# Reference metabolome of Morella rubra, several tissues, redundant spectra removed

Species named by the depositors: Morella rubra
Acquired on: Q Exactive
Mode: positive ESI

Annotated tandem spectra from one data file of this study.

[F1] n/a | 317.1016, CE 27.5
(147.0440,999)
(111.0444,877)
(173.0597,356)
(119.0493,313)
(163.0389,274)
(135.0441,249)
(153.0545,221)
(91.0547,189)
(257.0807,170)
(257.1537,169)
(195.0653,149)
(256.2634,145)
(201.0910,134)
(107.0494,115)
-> Likely formula C17H16O6 ([M+H]+, ion C17H17O6+).
Candidates for C17H16O6 [M+H]+, with the chance of each: CC(=O)OCc1ccc(COC(=O)C=Cc2ccc(O)cc2)o1 (in silico) (10%); none of these (90%)
Assigned peaks: m/z 257.0807 C15H13O4+ (C2H4O2 lost); m/z 201.0910 C13H13O2+; m/z 195.0653 C10H11O4+; m/z 173.0597 C11H9O2+; m/z 163.0389 C9H7O3+; m/z 153.0545 C8H9O3+; m/z 147.0440 C9H7O2+; m/z 135.0441 C8H7O2+; m/z 119.0493 C8H7O+; m/z 111.0444 C6H7O2+; m/z 107.0494 C7H7O+; m/z 91.0547 C7H7+

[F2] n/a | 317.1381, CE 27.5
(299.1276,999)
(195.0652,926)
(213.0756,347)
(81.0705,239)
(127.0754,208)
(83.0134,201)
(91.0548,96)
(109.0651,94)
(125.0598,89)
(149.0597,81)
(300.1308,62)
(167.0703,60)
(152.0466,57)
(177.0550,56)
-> Likely formula C18H20O5 ([M+H]+, ion C18H21O5+).
Candidates for C18H20O5 [M+H]+, with the chance of each: CC1(C)C(=O)C2=C(OC(c3ccccc3)CC2=O)C(C)(O)C1O (in silico) (10%); none of these (90%)
Assigned peaks: m/z 299.1276 C18H19O4+ (H2O lost); m/z 213.0756 C10H13O5+; m/z 195.0652 C10H11O4+; m/z 177.0550 C10H9O3+; m/z 167.0703 C9H11O3+; m/z 149.0597 C9H9O2+; m/z 127.0754 C7H11O2+; m/z 125.0598 C7H9O2+; m/z 109.0651 C7H9O+; m/z 91.0548 C7H7+; m/z 83.0134 C4H3O2+; m/z 81.0705 C6H9+

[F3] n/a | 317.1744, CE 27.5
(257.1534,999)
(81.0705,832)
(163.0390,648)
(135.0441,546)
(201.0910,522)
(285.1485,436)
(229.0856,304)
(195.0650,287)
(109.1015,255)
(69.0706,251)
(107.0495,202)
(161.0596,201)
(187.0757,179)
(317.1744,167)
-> The ion is C19H25O4+.
Assigned peaks: m/z 317.1744 precursor; m/z 285.1485 C18H21O3+ (CH4O lost); m/z 257.1534 C17H21O2+ (C2H4O2 lost); m/z 229.0856 C14H13O3+ (C5H12O lost); m/z 201.0910 C13H13O2+; m/z 195.0650 C10H11O4+; m/z 187.0757 C12H11O2+; m/z 163.0390 C9H7O3+; m/z 161.0596 C10H9O2+; m/z 135.0441 C8H7O2+; m/z 109.1015 C8H13+; m/z 107.0495 C7H7O+; m/z 81.0705 C6H9+; m/z 69.0706 C5H9+
